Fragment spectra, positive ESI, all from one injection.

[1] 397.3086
INTENSE (above 33% of base peak)	379.2989 [C27H39O+ loss of H2O] 397.3099 [C27H41O2+ (precursor)]
MODERATE (8-33%)	93.0699 [C7H9+] 95.0855 [C7H11+] 109.1012 [C8H13+] 145.1012 [C11H13+] 159.1167 [C12H15+] 271.2054 [C19H27O+ loss of C8H14O] 285.1842 [C19H25O2+ loss of C8H16] 361.2880 [C27H37+ loss of 2 H2O]
Which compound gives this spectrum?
Ion formula C27H41O2+; adduct and structure open. Likely class: Steroids and steroid derivatives. It comes off at 6.1 min.

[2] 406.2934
INTENSE (above 33% of base peak)	334.2522 [C24H32N+ loss of H8O4] 352.2631 [C24H34NO+ loss of 3 H2O] 370.2733 [C24H36NO2+ loss of 2 H2O]
MODERATE (8-33%)	147.1168 [C11H15+] 228.1746 [C16H22N+ loss of C8H18O4] 324.2681 [C23H34N+ loss of CH6O4] 325.2523 [C23H33O+ loss of CH7NO3] 328.2269 [C21H30NO2+ loss of C3H10O2] 353.2471 [C24H33O2+ loss of 2 H2O + NH3] 388.2841 [C24H38NO3+ loss of H2O]
Best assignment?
C24H40NO4+; most likely C24H39NO4 as [M+H]+. No structure assigned. Likely class: Steroids and steroid derivatives. It comes off at 6.3 min.
Candidates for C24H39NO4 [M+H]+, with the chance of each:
CC(CCC(=O)O)C1CCC2C3C(=NO)CC4CC(O)CCC4(C)C3CCC12C 0.17
CC(CCC(=O)O)C1CCC2C3CCC4CC(O)CCC4(C)C3CC(=O)NC12C 0.07
CC(CCC(=O)O)C1CCC2C3CCC4CC(O)CCC4(C)C3CC(=NO)C12C (in silico) 0.03
something else 0.73

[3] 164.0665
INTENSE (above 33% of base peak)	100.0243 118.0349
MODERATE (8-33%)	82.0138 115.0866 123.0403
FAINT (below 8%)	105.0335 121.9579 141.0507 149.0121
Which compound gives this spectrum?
Unassigned. It comes off at 6.3 min.

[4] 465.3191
INTENSE (above 33% of base peak)	90.0551 95.0856 [C7H11+] 109.1015 [C8H13+] 133.1014 [C10H13+] 147.1173 [C11H15+] 365.2837 [C26H37O+ loss of CH8O5] 383.2935 [C26H39O2+ loss of CH6O4] 393.2785 [C27H37O2+ loss of H8O4] 401.3063 411.2898 [C27H39O3+ loss of 3 H2O]
Identity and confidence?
Ion formula C27H45O6+; adduct and structure open. It comes off at 6.1 min.

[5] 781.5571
INTENSE (above 33% of base peak)	309.2572 [C23H33+] 355.2627 [C24H35O2+]
MODERATE (8-33%)	145.1010 [C11H13+] 337.2520 [C24H33O+] 373.2732 [C24H37O3+]
FAINT (below 8%)	149.1323 [C11H17+] 215.1788 [C16H23+] 245.1539 [C16H21O2+] 319.2415 [C24H31+] 327.2672 [C23H35O+]
Best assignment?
Ion formula C48H77O8+; adduct and structure open. Likely class: Steroids and steroid derivatives. It comes off at 6.2 min.
Candidates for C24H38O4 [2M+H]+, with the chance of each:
12-Ketolithocholic acid, CC(CCC(=O)O)C1CCC2C3CCC4CC(O)CCC4(C)C3CC(=O)C12C 0.30
7beta-Hydroxy-12-oxo-5beta-cholan-24-oic Acid, CC(CCC(=O)O)C1CCC2C3C(O)CC4CCCCC4(C)C3CC(=O)C12C 0.04
something else 0.66

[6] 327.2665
INTENSE (above 33% of base peak)	215.1793 [C16H23+ loss of C7H12O] 309.2573 [C23H33+ loss of H2O] 327.2678 [C23H35O+ (precursor)]
MODERATE (8-33%)	147.1168 [C11H15+ loss of C12H20O] 149.1325 [C11H17+ loss of C12H18O] 161.1324 [C12H17+ loss of C11H18O] 199.1480 [C15H19+ loss of C8H16O] 201.1637 [C15H21+ loss of C8H14O] 213.1636 [C16H21+ loss of C7H14O] 227.1789 [C17H23+ loss of C6H12O]
Best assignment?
Ion formula C23H35O+; adduct and structure open. Likely class: Steroids and steroid derivatives. May be an in-source fragment. It comes off at 6.2 min.

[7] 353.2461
INTENSE (above 33% of base peak)	335.2364 [C24H31O+ loss of H2O] 353.2470 [C24H33O2+ (precursor)]
MODERATE (8-33%)	123.0804 [C8H11O+] 199.1480 [C15H19+ loss of C9H14O2] 211.1480 [C16H19+ loss of C8H14O2] 215.1792 [C16H23+ loss of C8H10O2] 225.1635 [C17H21+ loss of C7H12O2] 229.1583 [C16H21O+ loss of C8H12O] 243.1741 [C17H23O+ loss of C7H10O] 325.2515 [C23H33O+ loss of CO]
Identity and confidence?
Ion formula C24H33O2+; adduct and structure open. May be an in-source fragment. It comes off at 6.1 min.

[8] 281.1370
INTENSE (above 33% of base peak)	69.0336 [C4H5O+] 107.0855 [C8H11+ loss of C7H10O5] 135.0803 [C9H11O+ loss of C6H10O4]
MODERATE (8-33%)	57.0338 [C3H5O+] 61.0286 [C2H5O2+] 83.0491 [C5H7O+ loss of C10H14O4] 85.0284 [C4H5O2+ loss of C11H16O3] 91.0389 [C3H7O3+ loss of C12H14O2] 111.0440 [C6H7O2+ loss of C9H14O3] 129.0546 [C6H9O3+ loss of C9H12O2]
Best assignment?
Ion formula C15H21O5+; adduct and structure open. It comes off at 6.2 min.
Candidates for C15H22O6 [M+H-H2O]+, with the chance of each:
Cc1ccc(C2OC(CO)C(O)C(C(O)CO)O2)cc1C 0.27
Cc1ccc(C2OCC(O)C(C(O)C(O)CO)O2)cc1C 0.09
Cc1ccc(C2OCC(O)C(C(O)C(O)CO)O2)c(C)c1 0.07
something else 0.57

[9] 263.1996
INTENSE (above 33% of base peak)	137.0960 [C9H13O+ loss of C8H14O] 245.1900 [C17H25O+ loss of H2O]
MODERATE (8-33%)	95.0854 [C7H11+ loss of C10H16O2] 109.1012 [C8H13+ loss of C9H14O2] 121.1011 [C9H13+ loss of C8H14O2] 135.1168 [C10H15+ loss of C7H12O2] 151.1117 [C10H15O+ loss of C7H12O] 189.1636 [C14H21+ loss of C3H6O2] 227.1792 [C17H23+ loss of 2 H2O] 263.2005 [C17H27O2+ (precursor)]
What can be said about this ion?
Ion formula C17H27O2+; adduct and structure open. May be an in-source fragment. It comes off at 6.4 min.

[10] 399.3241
INTENSE (above 33% of base peak)	109.1012 [C8H13+] 135.1167 [C10H15+] 147.1168 [C11H15+] 149.1326 [C11H17+] 161.1324 [C12H17+] 283.2415 [C21H31+ loss of C6H12O2] 339.2678 [C24H35O+ loss of C3H8O] 357.2790 [C24H37O2+ loss of C3H6] 358.2811 399.3253 [C27H43O2+ (precursor)]
What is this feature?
Ion formula C27H43O2+; adduct and structure open. Likely class: Steroids and steroid derivatives. It comes off at 6.1 min.

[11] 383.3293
INTENSE (above 33% of base peak)	95.0856 [C7H11+] 109.1012 [C8H13+] 127.1118 [C8H15O+] 135.1168 [C10H15+] 147.1167 [C11H15+] 149.1325 [C11H17+] 161.1322 [C12H17+] 215.1794 [C16H23+ loss of C11H20O] 365.3196 [C27H41+ loss of H2O] 383.3306 [C27H43O+ (precursor)]
What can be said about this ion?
Ion formula C27H43O+; adduct and structure open. Likely class: Steroids and steroid derivatives. It comes off at 6.3 min.
Candidates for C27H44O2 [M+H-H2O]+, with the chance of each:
24-oxocholesterol (LMST01010133), CC(C)C(=O)CCC(C)C1CCC2C3CC=C4CC(O)CCC4(C)C3CCC12C 0.13
something else 0.87

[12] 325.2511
INTENSE (above 33% of base peak)	215.1793 [C16H23+ loss of C7H10O] 325.2521 [C23H33O+ (precursor)]
MODERATE (8-33%)	95.0855 [C7H11+] 107.0855 [C8H11+] 109.1012 [C8H13+] 147.1167 [C11H15+ loss of C12H18O] 307.2416 [C23H31+ loss of H2O]
FAINT (below 8%)	159.1168 [C12H15+ loss of C11H18O] 161.1324 [C12H17+ loss of C11H16O] 213.1635 [C16H21+ loss of C7H12O]
Which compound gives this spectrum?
Ion formula C23H33O+; adduct and structure open. It comes off at 6.1 min.

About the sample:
Organism or sample type: Felis chaus
MS platform: Q Exactive
Preparation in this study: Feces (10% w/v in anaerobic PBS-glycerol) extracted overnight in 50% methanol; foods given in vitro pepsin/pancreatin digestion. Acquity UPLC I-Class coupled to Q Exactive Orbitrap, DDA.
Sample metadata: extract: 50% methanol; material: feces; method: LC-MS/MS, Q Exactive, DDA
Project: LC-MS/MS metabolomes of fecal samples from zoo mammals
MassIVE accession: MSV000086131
